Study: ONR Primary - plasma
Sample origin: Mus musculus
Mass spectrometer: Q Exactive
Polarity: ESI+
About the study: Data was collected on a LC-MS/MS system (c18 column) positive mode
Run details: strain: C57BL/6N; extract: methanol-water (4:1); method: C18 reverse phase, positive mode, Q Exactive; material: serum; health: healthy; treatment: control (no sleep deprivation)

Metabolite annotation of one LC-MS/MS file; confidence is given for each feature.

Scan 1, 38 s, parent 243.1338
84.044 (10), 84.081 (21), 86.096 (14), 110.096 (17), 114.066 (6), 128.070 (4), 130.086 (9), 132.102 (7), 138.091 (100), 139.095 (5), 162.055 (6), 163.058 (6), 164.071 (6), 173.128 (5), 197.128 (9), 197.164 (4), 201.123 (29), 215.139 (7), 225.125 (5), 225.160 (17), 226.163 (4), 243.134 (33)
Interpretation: Ion formula C11H19N2O4+; adduct and structure open. Class: Carboxylic acids and derivatives. Confidence 1.00.
Annotated peaks: 243.134 precursor | 215.139 C10H19N2O3+ loss of CO | 201.123 C9H17N2O3+ loss of C2H2O | 197.128 C10H17N2O2+ loss of CH2O2 | 173.128 C8H17N2O2+ loss of C3H2O2 | 164.071 C9H10NO2+ loss of C2H9NO2 | 162.055 C9H8NO2+ loss of C2H11NO2 | 138.091 C8H12NO+ | 132.102 C6H14NO2+ | 130.086 C6H12NO2+ | 110.096 C7H12N+ | 86.096 C5H12N+ | 84.081 C5H10N+ | 84.044 C4H6NO+

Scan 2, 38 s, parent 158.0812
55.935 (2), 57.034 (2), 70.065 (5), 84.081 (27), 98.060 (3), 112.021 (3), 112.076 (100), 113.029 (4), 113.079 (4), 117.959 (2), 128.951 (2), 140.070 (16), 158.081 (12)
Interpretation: Ion formula C7H12NO3+; adduct and structure open. Confidence 1.00.
Annotated peaks: 158.081 precursor | 140.070 C7H10NO2+ loss of H2O | 112.076 C6H10NO+ loss of CH2O2 | 84.081 C5H10N+ loss of C2H2O3 | 70.065 C4H8N+ loss of C3H4O3

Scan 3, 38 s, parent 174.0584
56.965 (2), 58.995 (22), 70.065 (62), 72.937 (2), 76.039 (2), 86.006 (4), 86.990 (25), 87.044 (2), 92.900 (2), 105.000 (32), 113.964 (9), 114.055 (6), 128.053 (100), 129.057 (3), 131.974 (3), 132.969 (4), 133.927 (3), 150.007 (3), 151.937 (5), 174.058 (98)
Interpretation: Precursor ion composition C7H12NO2S+; no structure assigned.
Annotated peaks: 174.058 precursor | 128.053 C6H10NS+ loss of CH2O2 | 114.055 C5H8NO2+ loss of C2H4S | 105.000 C3H5O2S+ loss of C4H7N | 86.990 C3H3OS+ loss of C4H9NO | 86.006 C3H4NS+ loss of C4H8O2 | 70.065 C4H8N+ | 58.995 C2H3S+

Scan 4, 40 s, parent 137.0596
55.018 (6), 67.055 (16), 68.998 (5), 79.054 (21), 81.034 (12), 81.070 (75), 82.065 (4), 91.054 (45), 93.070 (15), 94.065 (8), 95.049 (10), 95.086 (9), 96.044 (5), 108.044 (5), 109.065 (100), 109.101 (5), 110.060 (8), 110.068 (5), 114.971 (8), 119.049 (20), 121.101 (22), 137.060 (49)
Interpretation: Ion formula C8H9O2+; adduct and structure open. Confidence 1.00.
Annotated peaks: 137.060 precursor | 119.049 C8H7O+ loss of H2O | 109.065 C7H9O+ loss of CO | 95.049 C6H7O+ loss of C2H2O | 93.070 C7H9+ loss of CO2 | 91.054 C7H7+ loss of CH2O2 | 81.070 C6H9+ loss of C2O2 | 81.034 C5H5O+ loss of C3H4O | 79.054 C6H7+ loss of C2H2O2 | 68.998 C3HO2+ loss of C5H8 | 67.055 C5H7+ loss of C3H2O2 | 55.018 C3H3O+ loss of C5H6O

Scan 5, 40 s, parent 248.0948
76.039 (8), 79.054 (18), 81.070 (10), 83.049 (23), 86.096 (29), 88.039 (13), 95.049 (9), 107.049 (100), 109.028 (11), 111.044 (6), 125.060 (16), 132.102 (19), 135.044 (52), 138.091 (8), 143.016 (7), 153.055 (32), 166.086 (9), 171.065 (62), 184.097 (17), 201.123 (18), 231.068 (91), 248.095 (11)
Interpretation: Ion formula C10H18NO4S+; adduct and structure open. Confidence 0.97.
Annotated peaks: 248.095 precursor | 231.068 C10H15O4S+ loss of NH3 | 184.097 C9H14NO3+ loss of CH4OS | 171.065 C8H11O4+ loss of C2H7NS | 166.086 C9H12NO2+ loss of CH6O2S | 153.055 C8H9O3+ loss of C2H9NOS | 143.016 C6H7O2S+ | 135.044 C8H7O2+ | 125.060 C7H9O2+ | 111.044 C6H7O2+ | 109.028 C6H5O2+ | 107.049 C7H7O+ | 95.049 C6H7O+ | 83.049 C5H7O+ | 81.070 C6H9+ | 79.054 C6H7+

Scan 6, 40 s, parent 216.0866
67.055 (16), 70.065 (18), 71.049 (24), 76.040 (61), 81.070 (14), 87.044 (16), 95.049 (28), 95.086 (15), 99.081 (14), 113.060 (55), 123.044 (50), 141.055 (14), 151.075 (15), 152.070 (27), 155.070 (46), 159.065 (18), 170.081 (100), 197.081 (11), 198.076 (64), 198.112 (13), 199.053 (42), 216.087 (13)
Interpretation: C9H14NO5+; most likely C9H13NO5 as [M+H]+. No structure assigned. Class: Carboxylic acids and derivatives. Confidence 0.84.
Annotated peaks: 216.087 precursor | 198.076 C9H12NO4+ loss of H2O | 170.081 C8H12NO3+ loss of CH2O2 | 159.065 C7H11O4+ loss of C2H3NO | 155.070 C8H11O3+ loss of CH3NO2 | 152.070 C8H10NO2+ loss of CH2O2 + H2O | 141.055 C7H9O3+ loss of C2H5NO2 | 123.044 C7H7O2+ loss of C2H7NO3 | 113.060 C6H9O2+ | 99.081 C6H11O+ | 95.086 C7H11+ | 95.049 C6H7O+ | 87.044 C4H7O2+ | 81.070 C6H9+ | 76.040 C2H6NO2+ | 71.049 C4H7O+ | 70.065 C4H8N+ | 67.055 C5H7+

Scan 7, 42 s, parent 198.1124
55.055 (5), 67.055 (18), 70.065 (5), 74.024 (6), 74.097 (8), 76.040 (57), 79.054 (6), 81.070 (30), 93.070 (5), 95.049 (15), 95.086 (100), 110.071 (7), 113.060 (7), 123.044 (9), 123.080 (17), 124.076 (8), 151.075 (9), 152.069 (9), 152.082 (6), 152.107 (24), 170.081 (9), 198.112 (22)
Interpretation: Ion formula C10H16NO3+; adduct and structure open. Confidence 1.00.
Annotated peaks: 198.112 precursor | 170.081 C8H12NO3+ loss of C2H4 | 152.107 C9H14NO+ loss of CH2O2 | 151.075 C9H11O2+ loss of CH5NO | 124.076 C7H10NO+ loss of C3H6O2 | 123.080 C8H11O+ loss of C2H5NO2 | 123.044 C7H7O2+ loss of C3H9NO | 113.060 C6H9O2+ loss of C4H7NO | 95.086 C7H11+ | 95.049 C6H7O+ | 93.070 C7H9+ | 81.070 C6H9+ | 79.054 C6H7+ | 76.040 C2H6NO2+ | 74.097 C4H12N+ | 74.024 C2H4NO2+ | 70.065 C4H8N+ | 67.055 C5H7+ | 55.055 C4H7+

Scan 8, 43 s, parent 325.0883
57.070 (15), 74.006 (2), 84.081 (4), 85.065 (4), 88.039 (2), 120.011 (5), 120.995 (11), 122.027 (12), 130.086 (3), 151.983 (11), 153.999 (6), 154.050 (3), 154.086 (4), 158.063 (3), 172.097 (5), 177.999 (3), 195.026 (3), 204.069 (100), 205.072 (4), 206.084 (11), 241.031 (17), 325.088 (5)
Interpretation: C11H21N2O5S2+; most likely C11H20N2O5S2 as [M+H]+. No structure assigned. Confidence 0.99.
Annotated peaks: 325.088 precursor | 241.031 C6H13N2O4S2+ loss of C5H8O | 206.084 C8H16NO3S+ | 204.069 C8H14NO3S+ | 172.097 C8H14NO3+ | 153.999 C3H8NO2S2+ | 151.983 C3H6NO2S2+ | 122.027 C3H8NO2S+ | 120.995 C3H5O3S+ | 120.011 C3H6NO2S+ | 85.065 C5H9O+ | 84.081 C5H10N+ | 57.070 C4H9+
Ranked candidates for C11H20N2O5S2 [M+H]+: CCCCC(=O)NC(CSSCC(N)C(=O)O)C(=O)O (in silico), p=0.22 | something else, p=0.78

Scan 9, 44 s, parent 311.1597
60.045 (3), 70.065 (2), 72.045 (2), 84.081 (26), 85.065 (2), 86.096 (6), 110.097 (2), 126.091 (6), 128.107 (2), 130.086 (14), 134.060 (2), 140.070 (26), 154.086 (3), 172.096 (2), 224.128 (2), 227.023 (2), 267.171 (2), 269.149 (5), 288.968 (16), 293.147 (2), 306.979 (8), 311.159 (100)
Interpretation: C15H23N2O5+; most likely C15H22N2O5 as [M+H]+. No structure assigned. Confidence 0.94.
Annotated peaks: 311.159 precursor | 269.149 C13H21N2O4+ loss of C2H2O | 267.171 C14H23N2O3+ loss of CO2 | 224.128 C12H18NO3+ loss of C3H5NO2 | 172.096 C8H14NO3+ | 154.086 C8H12NO2+ | 140.070 C7H10NO2+ | 134.060 C8H8NO+ | 130.086 C6H12NO2+ | 128.107 C7H14NO+ | 126.091 C7H12NO+ | 110.097 C7H12N+ | 86.096 C5H12N+ | 85.065 C5H9O+ | 84.081 C5H10N+ | 72.045 C3H6NO+ | 70.065 C4H8N+ | 60.045 C2H6NO+
Ranked candidates for C15H22N2O5 [M+H]+: COc1cn(CCCCC(NC(C)=O)C(=O)O)c(C)cc1=O (in silico), p=0.07 | CCc1c(O)c(=O)ccn1CCCCC(NC(C)=O)C(=O)O (in silico), p=0.03 | something else, p=0.90

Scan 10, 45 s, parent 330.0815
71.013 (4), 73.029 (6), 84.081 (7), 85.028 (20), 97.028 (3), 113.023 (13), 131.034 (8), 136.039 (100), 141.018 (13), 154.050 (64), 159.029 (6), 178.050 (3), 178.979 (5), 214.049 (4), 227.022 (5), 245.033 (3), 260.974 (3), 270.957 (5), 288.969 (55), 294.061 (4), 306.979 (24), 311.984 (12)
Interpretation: C13H16NO9+; most likely C13H15NO9 as [M+H]+. No structure assigned. Confidence 0.91.
Annotated peaks: 159.029 C6H7O5+ | 154.050 C7H8NO3+ | 141.018 C6H5O4+ | 136.039 C7H6NO2+ | 131.034 C5H7O4+ | 113.023 C5H5O3+ | 85.028 C4H5O2+ | 84.081 C5H10N+ | 73.029 C3H5O2+ | 71.013 C3H3O2+

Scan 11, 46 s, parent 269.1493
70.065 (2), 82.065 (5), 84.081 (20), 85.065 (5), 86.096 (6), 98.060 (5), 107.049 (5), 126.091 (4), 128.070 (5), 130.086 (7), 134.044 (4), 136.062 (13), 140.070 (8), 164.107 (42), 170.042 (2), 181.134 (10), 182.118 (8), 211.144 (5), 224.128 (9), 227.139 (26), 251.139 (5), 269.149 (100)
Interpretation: Ion formula probably C13H21N2O4+. Confidence 0.79.
Annotated peaks: 269.149 precursor | 251.139 C13H19N2O3+ loss of H2O | 227.139 C11H19N2O3+ loss of C2H2O | 224.128 C12H18NO3+ loss of CH3NO | 211.144 C11H19N2O2+ loss of C2H2O2 | 182.118 C10H16NO2+ loss of C3H5NO2 | 181.134 C10H17N2O+ loss of C3H4O3 | 164.107 C10H14NO+ | 140.070 C7H10NO2+ | 134.044 C4H8NO4+ | 130.086 C6H12NO2+ | 128.070 C6H10NO2+ | 126.091 C7H12NO+ | 107.049 C7H7O+ | 98.060 C5H8NO+ | 86.096 C5H12N+ | 85.065 C5H9O+ | 84.081 C5H10N+ | 82.065 C5H8N+ | 70.065 C4H8N+

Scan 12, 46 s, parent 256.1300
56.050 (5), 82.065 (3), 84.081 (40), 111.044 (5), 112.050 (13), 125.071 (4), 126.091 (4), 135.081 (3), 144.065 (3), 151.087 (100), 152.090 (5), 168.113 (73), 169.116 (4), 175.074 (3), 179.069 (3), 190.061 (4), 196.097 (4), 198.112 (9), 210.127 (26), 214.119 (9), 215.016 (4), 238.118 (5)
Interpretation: C11H18N3O4+; most likely C11H17N3O4 as [M+H]+. No structure assigned. Confidence 0.96.
Annotated peaks: 238.118 C11H16N3O3+ loss of H2O | 214.119 C9H16N3O3+ loss of C2H2O | 198.112 C10H16NO3+ loss of CH2N2O | 168.113 C8H14N3O+ loss of C3H4O3 | 151.087 C8H11N2O+ | 112.050 C4H6N3O+ | 111.044 C6H7O2+ | 84.081 C5H10N+ | 56.050 C3H6N+
Ranked candidates for C11H17N3O4 [M+H]+: CC(=O)NC(CCCCNC(=O)CC#N)C(=O)O (in silico), p=0.20 | [C-]#[N+]CC(=O)NCCCCC(NC(C)=O)C(=O)O (in silico), p=0.03 | something else, p=0.77

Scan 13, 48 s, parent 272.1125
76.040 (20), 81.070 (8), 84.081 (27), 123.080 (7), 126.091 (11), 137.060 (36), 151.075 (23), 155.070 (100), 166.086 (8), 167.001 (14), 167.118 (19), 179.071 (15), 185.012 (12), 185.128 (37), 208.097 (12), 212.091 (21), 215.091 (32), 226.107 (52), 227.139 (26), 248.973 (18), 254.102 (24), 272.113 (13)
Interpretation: Ion formula C12H18NO6+; adduct and structure open. Class: Carboxylic acids and derivatives. Confidence 0.99.
Annotated peaks: 272.113 precursor | 254.102 C12H16NO5+ loss of H2O | 226.107 C11H16NO4+ loss of CH2O2 | 215.091 C10H15O5+ loss of C2H3NO | 212.091 C10H14NO4+ loss of C2H4O2 | 208.097 C11H14NO3+ loss of CH2O2 + H2O | 179.071 C10H11O3+ loss of C2H7NO3 | 166.086 C9H12NO2+ | 155.070 C8H11O3+ | 151.075 C9H11O2+ | 137.060 C8H9O2+ | 126.091 C7H12NO+ | 123.080 C8H11O+ | 84.081 C5H10N+ | 81.070 C6H9+ | 76.040 C2H6NO2+
Ranked candidates for C12H17NO6 [M+H]+: O=C(O)CNC(=O)CC1CCC2(CCCC(=O)O2)O1 (in silico), p=0.11 | something else, p=0.89

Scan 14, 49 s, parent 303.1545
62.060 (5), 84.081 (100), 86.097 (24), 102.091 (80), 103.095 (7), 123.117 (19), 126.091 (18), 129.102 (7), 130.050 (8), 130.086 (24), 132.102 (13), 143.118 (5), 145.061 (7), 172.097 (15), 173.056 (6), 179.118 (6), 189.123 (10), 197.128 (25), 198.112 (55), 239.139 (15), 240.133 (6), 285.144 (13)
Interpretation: C13H23N2O6+; most likely C13H22N2O6 as [M+H]+. No structure assigned. Confidence 0.96.
Annotated peaks: 285.144 C13H21N2O5+ loss of H2O | 239.139 C12H19N2O3+ loss of CH2O2 + H2O | 198.112 C10H16NO3+ | 197.128 C10H17N2O2+ | 189.123 C8H17N2O3+ | 179.118 C10H15N2O+ | 173.056 C6H9N2O4+ | 172.097 C8H14NO3+ | 145.061 C5H9N2O3+ | 143.118 C7H15N2O+ | 132.102 C6H14NO2+ | 130.086 C6H12NO2+ | 130.050 C5H8NO3+ | 129.102 C6H13N2O+ | 126.091 C7H12NO+ | 123.117 C9H15+ | 102.091 C5H12NO+ | 86.097 C5H12N+ | 84.081 C5H10N+ | 62.060 C2H8NO+
Ranked candidates for C13H22N2O6 [M+H]+: CC(=O)NC(CCCCNC(=O)CCCC(=O)O)C(=O)O (in silico), p=0.14 | CC(=O)NCCCCC(NC(=O)CCCC(=O)O)C(=O)O (in silico), p=0.05 | something else, p=0.81

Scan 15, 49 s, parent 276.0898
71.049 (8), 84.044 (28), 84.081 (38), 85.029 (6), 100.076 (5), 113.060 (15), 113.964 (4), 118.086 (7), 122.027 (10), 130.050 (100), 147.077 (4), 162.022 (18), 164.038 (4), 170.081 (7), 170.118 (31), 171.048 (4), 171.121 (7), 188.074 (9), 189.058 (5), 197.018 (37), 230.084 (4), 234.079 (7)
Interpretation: C11H18NO5S+; most likely C11H17NO5S as [M+H]+. No structure assigned. Confidence 0.96.
Annotated peaks: 234.079 C9H16NO4S+ loss of C2H2O | 230.084 C10H16NO3S+ loss of CH2O2 | 189.058 C8H13O3S+ loss of C3H5NO2 | 188.074 C8H14NO2S+ loss of C3H4O3 | 171.048 C8H11O2S+ | 170.118 C9H16NO2+ | 170.081 C8H12NO3+ | 162.022 C5H8NO3S+ | 130.050 C5H8NO3+ | 122.027 C3H8NO2S+ | 118.086 C5H12NO2+ | 113.964 C3NO2S+ | 113.060 C6H9O2+ | 100.076 C5H10NO+ | 85.029 C4H5O2+ | 84.081 C5H10N+ | 84.044 C4H6NO+ | 71.049 C4H7O+

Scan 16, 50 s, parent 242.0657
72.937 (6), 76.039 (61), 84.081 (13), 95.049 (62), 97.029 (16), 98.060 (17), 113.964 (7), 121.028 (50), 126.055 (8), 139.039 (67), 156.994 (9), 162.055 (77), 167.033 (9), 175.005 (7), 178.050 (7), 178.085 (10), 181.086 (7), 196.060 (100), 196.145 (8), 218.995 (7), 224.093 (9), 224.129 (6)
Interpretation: C10H12NO6+; most likely C10H11NO6 as [M+H]+. No structure assigned. Confidence 0.96.
Annotated peaks: 196.060 C9H10NO4+ loss of CH2O2 | 178.050 C9H8NO3+ loss of CH2O2 + H2O | 167.033 C8H7O4+ loss of C2H5NO2 | 162.055 C9H8NO2+ loss of CH4O4 | 139.039 C7H7O3+ | 126.055 C6H8NO2+ | 121.028 C7H5O2+ | 98.060 C5H8NO+ | 97.029 C5H5O2+ | 95.049 C6H7O+ | 76.039 C2H6NO2+

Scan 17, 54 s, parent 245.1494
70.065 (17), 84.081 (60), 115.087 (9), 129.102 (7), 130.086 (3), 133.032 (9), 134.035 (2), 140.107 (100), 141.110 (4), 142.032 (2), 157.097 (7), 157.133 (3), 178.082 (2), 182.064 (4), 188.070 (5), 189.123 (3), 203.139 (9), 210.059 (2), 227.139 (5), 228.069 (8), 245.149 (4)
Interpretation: Ion formula C11H21N2O4+; adduct and structure open. Class: Carboxylic acids and derivatives. Confidence 1.00.
Annotated peaks: 245.149 precursor | 227.139 C11H19N2O3+ loss of H2O | 203.139 C9H19N2O3+ loss of C2H2O | 157.097 C7H13N2O2+ loss of C4H8O2 | 140.107 C8H14NO+ | 129.102 C6H13N2O+ | 115.087 C5H11N2O+ | 84.081 C5H10N+ | 70.065 C4H8N+

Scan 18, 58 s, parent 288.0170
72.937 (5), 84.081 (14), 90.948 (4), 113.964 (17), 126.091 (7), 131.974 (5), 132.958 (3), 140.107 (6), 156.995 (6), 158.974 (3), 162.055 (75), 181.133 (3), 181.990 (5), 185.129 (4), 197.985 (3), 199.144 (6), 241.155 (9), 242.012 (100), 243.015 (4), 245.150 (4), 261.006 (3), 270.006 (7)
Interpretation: C10H10NO7S+; most likely C10H9NO7S as [M+H]+. No structure assigned. Confidence 0.93.
Annotated peaks: 270.006 C10H8NO6S+ loss of H2O | 242.012 C9H8NO5S+ loss of CH2O2 | 181.990 C7H4NO3S+ | 162.055 C9H8NO2+ | 156.995 C6H5O3S+ | 131.974 C3H2NO3S+ | 113.964 C3NO2S+
Ranked candidates for C10H9NO7S [M+H]+: O=C(O)CC1C(=O)Nc2ccc(OS(=O)(=O)O)cc21 (in silico), p=0.11 | something else, p=0.89

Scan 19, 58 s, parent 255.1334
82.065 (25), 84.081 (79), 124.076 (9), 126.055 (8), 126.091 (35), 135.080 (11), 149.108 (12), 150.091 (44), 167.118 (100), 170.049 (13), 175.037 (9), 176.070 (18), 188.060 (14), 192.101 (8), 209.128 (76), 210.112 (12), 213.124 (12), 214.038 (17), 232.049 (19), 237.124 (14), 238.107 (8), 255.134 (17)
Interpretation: C12H19N2O4+; most likely C12H18N2O4 as [M+H]+. No structure assigned. Class: Carboxylic acids and derivatives. Confidence 0.83.
Annotated peaks: 255.134 precursor | 238.107 C12H16NO4+ loss of NH3 | 237.124 C12H17N2O3+ loss of H2O | 213.124 C10H17N2O3+ loss of C2H2O | 210.112 C11H16NO3+ loss of CH3NO | 209.128 C11H17N2O2+ loss of CH2O2 | 192.101 C11H14NO2+ loss of CH5NO2 | 176.070 C10H10NO2+ loss of C2H9NO2 | 167.118 C9H15N2O+ loss of C3H4O3 | 150.091 C9H12NO+ | 149.108 C9H13N2+ | 135.080 C9H11O+ | 126.091 C7H12NO+ | 126.055 C6H8NO2+ | 124.076 C7H10NO+ | 84.081 C5H10N+ | 82.065 C5H8N+
Ranked candidates for C12H18N2O4 [M+H]+: 2-acetamido-6-(5-oxo-2H-pyrrol-1-yl)hexanoic acid, CC(=O)NC(CCCCN1CC=CC1=O)C(=O)O, p=0.31 | CC#CC(=O)NCCCCC(NC(C)=O)C(=O)O (in silico), p=0.03 | something else, p=0.66

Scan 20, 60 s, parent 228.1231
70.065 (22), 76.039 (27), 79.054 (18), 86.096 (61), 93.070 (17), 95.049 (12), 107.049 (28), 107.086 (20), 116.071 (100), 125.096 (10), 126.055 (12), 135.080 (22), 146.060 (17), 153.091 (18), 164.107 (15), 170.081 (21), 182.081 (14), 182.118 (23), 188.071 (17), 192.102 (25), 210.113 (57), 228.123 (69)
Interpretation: Ion formula C11H18NO4+; adduct and structure open. Class: Carboxylic acids and derivatives. Confidence 1.00.
Annotated peaks: 228.123 precursor | 210.113 C11H16NO3+ loss of H2O | 192.102 C11H14NO2+ loss of 2 H2O | 182.118 C10H16NO2+ loss of CH2O2 | 182.081 C9H12NO3+ loss of C2H6O | 170.081 C8H12NO3+ loss of C3H6O | 164.107 C10H14NO+ loss of CH2O2 + H2O | 153.091 C9H13O2+ loss of C2H5NO2 | 146.060 C9H8NO+ loss of C2H10O3 | 135.080 C9H11O+ loss of C2H7NO3 | 126.055 C6H8NO2+ | 125.096 C8H13O+ | 116.071 C5H10NO2+ | 107.086 C8H11+ | 107.049 C7H7O+ | 95.049 C6H7O+ | 93.070 C7H9+ | 86.096 C5H12N+ | 79.054 C6H7+ | 76.039 C2H6NO2+ | 70.065 C4H8N+

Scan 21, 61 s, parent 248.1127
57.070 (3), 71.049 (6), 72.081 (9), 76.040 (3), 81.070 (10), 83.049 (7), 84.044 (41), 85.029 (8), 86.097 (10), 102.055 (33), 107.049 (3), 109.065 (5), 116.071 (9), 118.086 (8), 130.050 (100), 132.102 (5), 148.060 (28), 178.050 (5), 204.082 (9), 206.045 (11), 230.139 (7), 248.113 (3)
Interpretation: C10H18NO6+; most likely C10H17NO6 as [M+H]+. No structure assigned. Class: Carboxylic acids and derivatives. Confidence 0.96.
Annotated peaks: 248.113 precursor | 178.050 C9H8NO3+ loss of CH10O3 | 148.060 C5H10NO4+ | 132.102 C6H14NO2+ | 130.050 C5H8NO3+ | 118.086 C5H12NO2+ | 116.071 C5H10NO2+ | 109.065 C7H9O+ | 102.055 C4H8NO2+ | 86.097 C5H12N+ | 85.029 C4H5O2+ | 84.044 C4H6NO+ | 83.049 C5H7O+ | 81.070 C6H9+ | 72.081 C4H10N+ | 71.049 C4H7O+

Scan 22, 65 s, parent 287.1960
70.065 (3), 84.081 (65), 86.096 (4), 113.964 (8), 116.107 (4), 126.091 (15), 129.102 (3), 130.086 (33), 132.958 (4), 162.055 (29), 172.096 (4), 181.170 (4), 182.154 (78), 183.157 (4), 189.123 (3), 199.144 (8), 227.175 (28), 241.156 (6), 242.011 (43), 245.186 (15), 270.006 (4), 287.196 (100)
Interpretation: C14H27N2O4+; most likely C14H26N2O4 as [M+H]+. No structure assigned. Confidence 0.92.
Annotated peaks: 287.196 precursor | 245.186 C12H25N2O3+ loss of C2H2O | 241.156 C12H21N2O3+ loss of C2H6O | 227.175 C12H23N2O2+ loss of C2H4O2 | 199.144 C10H19N2O2+ loss of C4H8O2 | 189.123 C8H17N2O3+ loss of C6H10O | 182.154 C11H20NO+ | 181.170 C11H21N2+ | 172.096 C8H14NO3+ | 130.086 C6H12NO2+ | 129.102 C6H13N2O+ | 126.091 C7H12NO+ | 116.107 C6H14NO+ | 86.096 C5H12N+ | 84.081 C5H10N+ | 70.065 C4H8N+

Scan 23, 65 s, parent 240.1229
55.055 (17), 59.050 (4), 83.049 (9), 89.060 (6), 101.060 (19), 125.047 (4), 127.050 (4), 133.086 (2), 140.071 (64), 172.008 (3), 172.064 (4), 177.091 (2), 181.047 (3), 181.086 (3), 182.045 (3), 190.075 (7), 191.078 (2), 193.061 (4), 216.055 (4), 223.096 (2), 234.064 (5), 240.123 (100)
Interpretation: Ion formula C12H18NO4+; adduct and structure open. Confidence 0.99.
Annotated peaks: 240.123 precursor | 182.045 C8H8NO4+ loss of C4H10 | 181.086 C10H13O3+ loss of C2H5NO | 140.071 C7H10NO2+ | 101.060 C5H9O2+ | 89.060 C4H9O2+ | 83.049 C5H7O+ | 59.050 C3H7O+ | 55.055 C4H7+

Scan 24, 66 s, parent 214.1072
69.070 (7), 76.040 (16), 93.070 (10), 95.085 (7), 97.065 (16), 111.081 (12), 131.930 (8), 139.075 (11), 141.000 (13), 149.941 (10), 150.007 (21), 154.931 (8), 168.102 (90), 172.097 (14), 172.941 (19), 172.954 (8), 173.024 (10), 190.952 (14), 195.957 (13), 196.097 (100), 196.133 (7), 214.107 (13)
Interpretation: Ion formula C10H16NO4+; adduct and structure open. Confidence 1.00.
Annotated peaks: 214.107 precursor | 196.097 C10H14NO3+ loss of H2O | 172.097 C8H14NO3+ loss of C2H2O | 168.102 C9H14NO2+ loss of CH2O2 | 139.075 C8H11O2+ loss of C2H5NO2 | 111.081 C7H11O+ | 97.065 C6H9O+ | 95.085 C7H11+ | 93.070 C7H9+ | 76.040 C2H6NO2+ | 69.070 C5H9+
Ranked candidates for C10H15NO4 [M+H]+: kainic acid, C=C(C)C1CNC(C(=O)O)C1CC(=O)O, p=0.24 | something else, p=0.76

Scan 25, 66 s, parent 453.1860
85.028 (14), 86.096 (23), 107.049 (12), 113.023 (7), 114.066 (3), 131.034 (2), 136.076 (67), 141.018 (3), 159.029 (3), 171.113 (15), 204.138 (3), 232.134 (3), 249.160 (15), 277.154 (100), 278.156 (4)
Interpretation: C21H29N2O9+; most likely C21H28N2O9 as [M+H]+. No structure assigned. Class: Organooxygen compounds. Confidence 0.99.
Annotated peaks: 277.154 C15H21N2O3+ | 249.160 C14H21N2O2+ | 171.113 C8H15N2O2+ | 136.076 C8H10NO+ | 113.023 C5H5O3+ | 107.049 C7H7O+ | 86.096 C5H12N+ | 85.028 C4H5O2+
Ranked candidates for C21H28N2O9 [M+H]+: CC(C)CC1NC(=O)C(Cc2ccc(OC3OC(C(=O)O)C(O)C(O)C3O)cc2)NC1=O (in silico), p=0.16 | CCC(C)C1NC(=O)C(Cc2ccc(OC3OC(C(=O)O)C(O)C(O)C3O)cc2)NC1=O (in silico), p=0.05 | something else, p=0.79
